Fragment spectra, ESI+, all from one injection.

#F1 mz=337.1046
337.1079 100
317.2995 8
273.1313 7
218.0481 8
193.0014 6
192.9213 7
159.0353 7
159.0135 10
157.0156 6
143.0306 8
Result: No annotation. tR 7.7 min.

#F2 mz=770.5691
770.5687 19 precursor
756.5554 3
185.0778 5
184.0741 100 C5H15NO4P+
125.0006 7 C2H6O4P+
Result: Composition C43H81NO8P+; not identified further. tR 11.7 min.

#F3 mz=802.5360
802.5356 6 precursor
800.5811 12
185.0761 4
184.0741 100
146.9828 4 C2H5NaO4P+
125.0013 6
Result: Composition C44H78NNaO8P+; not identified further. tR 10.2 min.

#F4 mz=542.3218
542.3224 61
540.3185 9
539.8152 24
539.3134 29
484.2526 8
483.2480 31
184.0745 100
125.0011 11
104.1080 80 C5H14NO+
86.0974 11 C5H12N+
Result: Composition C26H50NNaO7P+; not identified further. tR 8.1 min.

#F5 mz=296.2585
296.2579 39 precursor
280.2389 17
279.2326 100 C18H31O2+
261.2226 21 C18H29O+
169.1228 15 C10H17O2+
153.1317 16
127.1097 35
109.1030 25
95.0868 30 C7H11+
81.0708 21 C6H9+
Result: Composition C18H34NO2+; not identified further. tR 8.3 min.

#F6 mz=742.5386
602.5234 15
601.5213 29 C39H69O4+
185.0755 5
184.0738 100 C5H15NO4P+
125.0012 5 C2H6O4P+
Result: Composition C41H77NO8P+; not identified further. tR 11.7 min.

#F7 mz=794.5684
792.5645 6
791.5621 17
790.5574 22
185.0771 9
184.0740 100 C5H15NO4P+
125.0008 7 C2H6O4P+
86.0980 3
Result: Level 4: C45H81NO8P+. tR 11.1 min.

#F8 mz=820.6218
820.6204 16 precursor
818.5908 12
817.5774 4
816.5667 5
185.0781 7
184.0740 100 C5H15NO4P+
125.0005 6 C2H6O4P+
Result: ether phosphatidylcholine; PC O-40:6; C48H86NO7P; [M+H]+. tR 11.6 min.

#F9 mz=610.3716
610.3722 44 precursor
185.0769 6
184.0742 100 C5H15NO4P+
125.0015 7 C2H6O4P+
Result: Composition C29H57NO10P+; not identified further. tR 8.6 min.

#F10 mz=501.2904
327.2011 15
283.1733 14
243.1237 20 C12H19O5+
239.1524 17
177.1137 24 C8H17O4+
137.0603 16 C8H9O2+
134.0880 14
133.0866 52 C6H13O3+
89.0602 100 C4H9O2+
87.0453 37 C4H7O2+
Result: Composition C22H45O12+; not identified further. tR 4.7 min.
Candidates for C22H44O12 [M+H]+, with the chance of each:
  0.09 COC(=O)CCOCCOCCOCCOCCOCCOCCOCCOCCOCCO
  0.03 CC(=O)OCCOCCOCCOCCOCCOCCOCCOCCOCCOCCO (in silico)
  0.88 none of these

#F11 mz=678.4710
678.4678 41 precursor
185.0757 5
184.0739 100 C5H15NO4P+
124.9999 11 C2H6O4P+
Result: Composition C35H69NO9P+; not identified further. tR 10.4 min.

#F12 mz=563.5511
283.2840 18
282.2801 100 C18H36NO+
265.2527 15 C18H33O+
247.2447 8 C18H31+
212.2020 3
184.0744 4
149.1330 3
97.1026 6 C7H13+
Result: Composition C36H71N2O2+; not identified further. tR 10.3 min.

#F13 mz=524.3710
524.3708 39 precursor
185.0768 6
184.0743 100 C5H15NO4P+
125.0006 6 C2H6O4P+
Result: Composition C26H55NO7P+; not identified further. tR 9.0 min.

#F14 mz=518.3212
518.3234 100
516.3163 9
515.8151 25
515.3135 27
460.2521 11
459.2493 58 C21H41NaO7P+
184.0740 83
146.9829 13 C2H5NaO4P+
125.0007 13
104.1078 70 C5H14NO+
Result: Composition C24H50NNaO7P+; not identified further. Class: Glycerophospholipids. tR 8.4 min.

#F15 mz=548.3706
548.3709 100 precursor
534.5135 9
526.9913 13
365.3091 9 C23H41O3+
251.1233 9
184.0742 94 C5H15NO4P+
124.9988 30
113.9477 9
104.1078 32 C5H14NO+
86.1009 10
Result: lysophosphatidylcholine; LPC 20:2; C28H54NO7P; [M+H]+. tR 8.9 min.

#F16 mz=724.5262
724.5298 25 precursor
686.4362 35
685.4384 47
663.4429 17
583.5118 25 C39H67O3+
364.2596 47
362.2747 22
361.2746 100 C23H37O3+
266.2855 13 C18H36N+
184.0740 45 C5H15NO4P+
Result: Composition C41H75NO7P+; not identified further. tR 11.8 min.

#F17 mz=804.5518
804.5509 44 precursor
745.4785 5
622.4871 6
621.4857 14
313.2739 3
185.0772 6
184.0742 100 C5H15NO4P+
146.9826 15
125.0000 6 C2H6O4P+
86.0975 8 C5H12N+
Result: [M+H]+ of PC 38:7, C46H78NO8P. tR 11.9 min.

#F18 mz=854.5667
854.5632 31 precursor
795.4999 5 C45H73NaO8P+
672.5054 4
671.5020 11
649.5157 5
185.0767 5
184.0742 100
146.9830 11 C2H5NaO4P+
125.0001 6
86.0962 4
Result: Composition C48H82NNaO8P+; not identified further. tR 11.7 min.

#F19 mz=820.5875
820.5854 4 precursor
818.5919 4
817.5788 13
816.5767 12
185.0766 7
184.0740 100 C5H15NO4P+
125.0006 8 C2H6O4P+
Result: Level 4: C47H83NO8P+. tR 12.3 min.

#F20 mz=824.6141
824.6155 20 precursor
822.6381 3
185.0773 6
184.0736 100 C5H15NO4P+
125.0006 4 C2H6O4P+
Result: Composition C47H87NO8P+; not identified further. tR 12.1 min.

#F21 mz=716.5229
716.5157 7
577.5027 9
576.5069 53
575.5038 100 C37H67O4+
239.2411 4
184.0735 72 C5H15NO4P+
124.9964 5
111.1160 4
109.1019 6 C8H13+
95.0875 9
Result: Composition C39H75NO8P+; not identified further. tR 11.4 min.

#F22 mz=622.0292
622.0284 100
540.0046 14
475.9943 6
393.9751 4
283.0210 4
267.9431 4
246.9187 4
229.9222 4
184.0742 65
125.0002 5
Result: Not annotated. tR 8.9 min.

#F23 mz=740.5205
740.5226 14 precursor
600.5107 26
599.5034 47
313.2701 10
290.0820 9
264.2700 12 C18H34N+
204.0881 20 C8H14NO5+
186.0763 10
184.0736 100 C5H15NO4P+
144.0645 9
Result: Composition C41H75NO8P+; not identified further. Class: Glycerophospholipids. tR 10.6 min.

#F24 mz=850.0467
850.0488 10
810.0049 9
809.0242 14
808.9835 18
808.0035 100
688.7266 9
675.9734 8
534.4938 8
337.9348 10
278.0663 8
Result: Not annotated. tR 6.6 min.

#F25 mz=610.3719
610.3715 25 precursor
608.4024 11
607.3784 22
235.0155 3
185.0789 10
184.0731 100 C9H12O4+•
124.9997 7 C2H6O4P+
87.0473 4
86.0948 3
Result: Composition C29H57NO10P+; not identified further. tR 9.1 min.

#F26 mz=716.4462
716.4468 45 precursor
658.3788 4
657.3691 11
534.3840 11
533.3782 14
290.0865 4
185.0790 11
184.0740 100
146.9822 8 C2H5NaO4P+
86.0974 8 C5H12N+
Result: Composition C35H68NNaO10P+; not identified further. Another ion of the same compound would help confirm this. tR 9.9 min.

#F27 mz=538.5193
522.5158 5
521.5129 26
520.5092 73 C34H66NO2+
503.4992 4
502.4991 8 C34H64NO+
282.2798 15 C18H36NO+
265.2728 20
264.2690 100 C18H34N+
252.2694 9 C17H34N+
Result: Level 3: Cer 18:1;O2/16:0 | C34H67NO3 | [M+H]+. tR 12.9 min.

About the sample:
Species: Mus musculus
Mass spectrometer: maXis 4G
Run details: dose: undiluted; material: portal vein blood plasma; setting: specific-pathogen-free; extract: methanol
Dataset: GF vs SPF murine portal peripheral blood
